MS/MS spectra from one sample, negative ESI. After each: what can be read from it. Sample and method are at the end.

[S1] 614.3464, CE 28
58.941 (50), 59.014 (109, C2H3O2-), 61.988 (376), 68.995 (146), 78.959 (72, O3P-), 87.009 (65, C3H3O3-), 94.120 (56), 100.934 (127), 112.986 (269), 158.976 (82), 168.044 (73, C4H11NO4P-), 196.039 (67, C5H11NO5P-), 213.076 (261), 285.259 (92, C21H33-), 300.967 (134), 329.249 (999, C22H33O2-), 330.253 (61), 554.324 (980, C29H49NO7P- (C2H4O2 lost)), 555.326 (85), 568.248 (120), 614.345 (79, C31H53NO9P- precursor)
What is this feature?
LPC 22:5, C30H52NO7P, [M+HCOO]-; lysophosphatidylcholine by its class-specific fragments. RT 4.5 min.

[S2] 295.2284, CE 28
57.035 (6), 73.055 (6), 77.110 (7), 83.050 (7), 125.098 (7), 171.103 (80, C9H15O3-), 195.139 (35, C12H19O2-), 213.764 (28), 251.238 (10, C17H31O- (CO2 lost)), 277.218 (197, C18H29O2- (H2O lost)), 295.229 (999, C18H31O3- precursor)
Which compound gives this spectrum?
Ion formula C18H31O3-; adduct and structure open. RT 4.5 min.

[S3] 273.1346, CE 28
57.035 (235, C3H5O-), 59.014 (675, C2H3O2-), 87.009 (431, C3H3O3-), 87.046 (69, C4H7O2-), 99.045 (140, C5H7O2-), 109.065 (77, C7H9O-), 113.061 (113, C6H9O2-), 125.061 (103, C7H9O2-), 143.071 (79, C7H11O3-), 169.087 (211, C9H13O3-), 213.077 (831, C10H13O5- (C3H8O lost)), 213.148 (88), 240.954 (64), 273.134 (999, C13H21O6- precursor)
What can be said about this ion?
Ion formula C13H21O6-; adduct and structure open. RT 4.5 min.

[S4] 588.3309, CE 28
59.014 (30), 61.988 (54), 78.958 (48, O3P-), 112.986 (37), 224.069 (126, C7H15NO5P-), 242.079 (54), 259.244 (90, C19H31-), 303.234 (823, C20H31O2-), 303.273 (38), 304.236 (45), 528.310 (999, C27H47NO7P- (C2H4O2 lost)), 529.312 (74), 588.331 (84, C29H51NO9P- precursor)
Which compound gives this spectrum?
lysophosphatidylcholine; LPC 20:4; C28H50NO7P; [M+HCOO]-. RT 4.5 min.

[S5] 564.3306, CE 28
224.070 (95, C7H15NO5P-), 279.233 (999, C18H31O2-), 280.237 (59), 504.311 (616, C25H47NO7P- (C2H4O2 lost)), 505.316 (51), 564.331 (63, C27H51NO9P- precursor)
What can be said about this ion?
LPC 18:2, C26H50NO7P, [M+HCOO]-; lysophosphatidylcholine by its class-specific fragments. RT 4.6 min.

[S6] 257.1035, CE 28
57.035 (533, C3H5O-), 59.014 (876, C2H3O2-), 73.029 (846, C3H5O2-), 83.014 (118, C4H3O2-), 83.050 (141, C5H7O-), 87.009 (749, C3H3O3-), 97.066 (134, C6H9O-), 99.046 (124, C5H7O2-), 111.046 (177, C6H7O2-), 111.082 (188, C7H11O-), 115.040 (113, C5H7O3-), 119.014 (129), 127.077 (153, C7H11O2-), 137.061 (391, C8H9O2-), 137.938 (104), 139.077 (133, C8H11O2-), 153.093 (472, C9H13O2-), 155.071 (342, C8H11O3-), 183.102 (111), 195.103 (204, C11H15O3- (CH2O3 lost)), 195.138 (117), 195.176 (185), 197.083 (297, C10H13O4- (C2H4O2 lost)), 213.115 (222, C11H17O4- (CO2 lost)), 213.150 (133), 215.092 (141, C10H15O5- (C2H2O lost)), 239.092 (187, C12H15O5- (H2O lost)), 239.165 (262), 257.104 (999, C12H17O6- precursor)
Annotation?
Ion formula C12H17O6-; adduct and structure open. RT 4.5 min.

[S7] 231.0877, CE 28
57.035 (80, C3H5O-), 59.014 (166, C2H3O2-), 71.013 (57), 73.029 (63, C3H5O2-), 81.117 (34), 83.049 (33, C5H7O-), 83.966 (33), 87.009 (170, C3H3O3-), 89.025 (37, C3H5O3-), 97.030 (38, C5H5O2-), 97.066 (67, C6H9O-), 99.045 (67, C5H7O2-), 125.061 (51, C7H9O2-), 125.097 (42, C8H13O-), 143.072 (219, C7H11O3- (C3H4O3 lost)), 169.087 (90, C9H13O3- (CH2O3 lost)), 175.941 (53), 187.098 (91, C9H15O4- (CO2 lost)), 187.942 (53), 213.078 (153, C10H13O5- (H2O lost)), 215.876 (79), 226.026 (31), 231.088 (999, C10H15O6- precursor)
Which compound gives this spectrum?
Ion formula C10H15O6-; adduct and structure open. RT 4.6 min.

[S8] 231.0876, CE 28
57.035 (90, C3H5O-), 57.891 (38), 59.014 (235, C2H3O2-), 71.013 (64, C3H3O2-), 73.029 (91, C3H5O2-), 77.075 (41), 87.009 (213, C3H3O3-), 89.025 (46, C3H5O3-), 97.030 (67, C5H5O2-), 97.066 (85, C6H9O-), 99.046 (65, C5H7O2-), 125.061 (51, C7H9O2-), 125.098 (53, C8H13O-), 143.072 (276, C7H11O3- (C3H4O3 lost)), 169.088 (54, C9H13O3- (CH2O3 lost)), 187.099 (60, C9H15O4- (CO2 lost)), 187.942 (76), 213.077 (141, C10H13O5- (H2O lost)), 214.767 (95), 231.088 (999, C10H15O6- precursor)
Annotation?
Ion formula C10H15O6-; adduct and structure open. RT 4.4 min.

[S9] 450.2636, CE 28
61.988 (63), 78.959 (50, O3P-), 115.010 (34), 140.013 (38), 177.010 (102), 196.038 (79, C5H11NO5P-), 253.218 (999, C16H29O2-), 254.221 (66), 450.263 (415, C21H41NO7P- precursor)
Best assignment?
Level 3: LPE 16:1 | C21H42NO7P | [M-H]-. RT 4.5 min.

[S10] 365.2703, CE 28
321.281 (38), 347.260 (999, C22H35O3- (H2O lost)), 348.264 (55), 365.271 (572, C22H37O4- precursor)
Annotation?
Ion formula C22H37O4-; adduct and structure open. RT 4.4 min.

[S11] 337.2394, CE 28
51.932 (147), 83.962 (150), 120.906 (140), 157.088 (190, C8H13O3-), 163.150 (222, C12H19-), 171.103 (243, C9H15O3-), 214.031 (149), 214.052 (505), 300.944 (168), 300.977 (252), 319.228 (999, C20H31O3- (H2O lost)), 337.241 (242, C20H33O4- precursor)
What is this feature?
Ion formula C20H33O4-; adduct and structure open. RT 4.6 min.

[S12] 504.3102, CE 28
78.959 (52, O3P-), 224.070 (98, C7H15NO5P-), 279.233 (999, C18H31O2-), 280.237 (65), 504.310 (489, C25H47NO7P- precursor)
Best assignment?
Ion formula C25H47NO7P-; adduct and structure open. Class: Glycerophospholipids. RT 4.5 min.

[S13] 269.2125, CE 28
57.035 (22, C3H5O-), 59.014 (36, C2H3O2-), 71.013 (24, C3H3O2-), 76.099 (20), 85.029 (21), 87.009 (27, C3H3O3-), 97.066 (34, C6H9O-), 124.909 (22), 216.227 (22), 216.246 (28), 225.186 (26, C14H25O2- (C2H4O lost)), 225.222 (59, C15H29O- (CO2 lost)), 251.164 (21), 251.201 (43, C16H27O2- (H2O lost)), 269.212 (999, C16H29O3- precursor)
Annotation?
Ion formula C16H29O3-; adduct and structure open. RT 4.5 min.

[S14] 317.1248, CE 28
57.035 (519, C3H5O-), 59.014 (999, C2H3O2-), 62.903 (114), 71.013 (204, C3H3O2-), 73.029 (115), 84.062 (127), 87.009 (610, C3H3O3-), 97.029 (176, C5H5O2-), 97.066 (230, C6H9O-), 99.046 (424, C5H7O2-), 113.061 (135, C6H9O2-), 116.866 (137), 143.072 (301, C7H11O3-), 154.019 (125), 271.120 (604, C13H19O6- (CH2O2 lost)), 300.958 (215), 317.125 (551, C14H21O8- precursor)
Annotation?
Ion formula C14H21O8-; adduct and structure open. RT 4.5 min.

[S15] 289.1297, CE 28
57.035 (448, C3H5O-), 59.014 (383, C2H3O2-), 87.009 (548, C3H3O3-), 97.030 (229, C5H5O2-), 97.066 (422, C6H9O-), 99.046 (294, C5H7O2-), 112.986 (308), 113.062 (167, C6H9O2-), 115.876 (125), 185.082 (306, C9H13O4-), 243.123 (172, C12H19O5- (CH2O2 lost)), 284.096 (161), 289.130 (999, C13H21O7- precursor)
What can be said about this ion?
Ion formula probably C13H21O7-. RT 4.5 min.

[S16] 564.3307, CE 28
279.233 (999, C18H31O2-), 280.237 (65), 504.310 (484, C25H47NO7P- (C2H4O2 lost)), 505.315 (39), 564.328 (57, C27H51NO9P- precursor)
Identity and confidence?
Lipid: LPC 18:2 (C26H50NO7P, [M+HCOO]-). RT 4.4 min.

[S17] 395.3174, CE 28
57.035 (35, C3H5O-), 59.014 (28, C2H3O2-), 73.029 (336, C3H5O2-), 99.926 (22), 108.862 (27), 181.779 (21), 216.968 (29), 309.281 (46, C20H37O2- (C4H6O2 lost)), 351.291 (22, C22H39O3- (C2H4O lost)), 377.307 (26, C24H41O3- (H2O lost)), 395.318 (999, C24H43O4- precursor)
Identity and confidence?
Ion formula C24H43O4-; adduct and structure open. RT 4.6 min.

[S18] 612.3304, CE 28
52.948 (55), 59.014 (96, C2H3O2-), 60.026 (41), 61.988 (237), 68.995 (124), 100.933 (85), 111.865 (56), 112.986 (269), 113.062 (62, C6H9O2-), 158.976 (73), 160.958 (51), 215.944 (51), 215.965 (103), 224.069 (96, C7H15NO5P-), 279.233 (210, C18H31O2-), 283.243 (188, C21H31-), 294.291 (51), 300.985 (65), 305.342 (55), 327.233 (398, C22H31O2-), 445.139 (52), 552.310 (999, C29H47NO7P- (C2H4O2 lost)), 553.314 (107), 612.330 (88, C31H51NO9P- precursor)
What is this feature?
Fragments are those of a lysophosphatidylcholine. Mass fits LPC 22:6, C30H50NO7P, as [M+HCOO]-. RT 4.5 min.

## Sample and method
Organism or sample type: Mus musculus
Acquired on: Thermo Q Exactive HF hybrid Orbitrap
Run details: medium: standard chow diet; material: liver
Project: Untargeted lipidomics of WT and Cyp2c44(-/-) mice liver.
